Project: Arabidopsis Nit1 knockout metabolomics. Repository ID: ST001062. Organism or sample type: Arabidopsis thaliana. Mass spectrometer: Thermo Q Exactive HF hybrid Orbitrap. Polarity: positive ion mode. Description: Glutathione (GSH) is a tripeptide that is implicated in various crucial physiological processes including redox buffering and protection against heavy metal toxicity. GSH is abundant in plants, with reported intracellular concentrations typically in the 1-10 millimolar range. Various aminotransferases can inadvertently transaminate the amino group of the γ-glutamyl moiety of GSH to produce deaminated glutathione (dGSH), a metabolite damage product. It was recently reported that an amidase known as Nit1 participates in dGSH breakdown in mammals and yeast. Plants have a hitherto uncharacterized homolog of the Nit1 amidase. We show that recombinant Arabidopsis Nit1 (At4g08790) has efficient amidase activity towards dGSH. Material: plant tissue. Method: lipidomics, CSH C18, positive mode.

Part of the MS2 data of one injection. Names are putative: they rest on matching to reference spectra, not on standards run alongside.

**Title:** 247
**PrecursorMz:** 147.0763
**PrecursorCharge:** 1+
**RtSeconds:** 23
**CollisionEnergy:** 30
(84.045,100) (C4H6NO+ loss of CH5NO2)
(119.053,7)
(130.050,82) (C5H8NO3+ loss of NH3)
(139.173,5)
Assignment: Ion formula C5H11N2O3+; adduct and structure open.
Ranked candidates for C5H10N2O3 [M+H]+: Glutamine, NC(=O)CCC(N)C(=O)O: 0.14; none of these: 0.86

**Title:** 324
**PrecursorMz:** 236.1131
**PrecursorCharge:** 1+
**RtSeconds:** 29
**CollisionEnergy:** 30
(104.071,36)
(133.104,4)
(135.083,5)
(159.065,100) (C7H11O4+ loss of C2H7NO2)
(171.121,7)
(176.071,9)
(191.143,4)
(219.049,10)
Assignment: Ion formula C9H18NO6+; adduct and structure open.

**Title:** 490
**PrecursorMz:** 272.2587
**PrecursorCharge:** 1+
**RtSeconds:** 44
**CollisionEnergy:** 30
(100.076,47) (C5H10NO+ loss of C11H24O)
(104.071,2)
(254.248,6) (C16H32NO+ loss of H2O)
(272.259,100) (C16H34NO2+ precursor)
Assignment: Ion C16H34NO2+, likely [M+H]+ of C16H33NO2; structure open.
Ranked candidates for C16H33NO2 [M+H]+: 4-dodecyl-4-oxidomorpholin-4-ium, CCCCCCCCCCCC[N+]1([O-])CCOCC1: 0.23; none of these: 0.77

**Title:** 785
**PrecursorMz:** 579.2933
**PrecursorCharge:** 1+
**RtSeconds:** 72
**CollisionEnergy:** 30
(301.141,100) (C16H22NaO4+)
Assignment: Ion formula C32H44NaO8+; adduct and structure open.

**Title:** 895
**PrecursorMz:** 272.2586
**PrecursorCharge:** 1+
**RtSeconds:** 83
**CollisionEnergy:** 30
(71.086,10) (C5H11+)
(81.070,8) (C6H9+ loss of C10H25NO2)
(85.101,5) (C6H13+ loss of C10H21NO2)
(95.085,8) (C7H11+ loss of C9H23NO2)
(95.993,4)
(141.055,5)
(182.063,5)
(191.018,4)
(219.177,9)
(241.869,4)
(254.102,5)
(254.248,10) (C16H32NO+ loss of H2O)
(255.232,31) (C16H31O2+ loss of NH3)
(272.259,100) (C16H34NO2+ precursor)
Assignment: [M+H]+ of C16H33NO2. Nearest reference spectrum Myristoyl Ethanolamide, CCCCCCCCCCCCCC(=O)NCCO; the fit is partial, so an isomer is as likely. Branching and double-bond position are not determined by this spectrum. Class: Organic nitrogen compounds / Organonitrogen compounds.
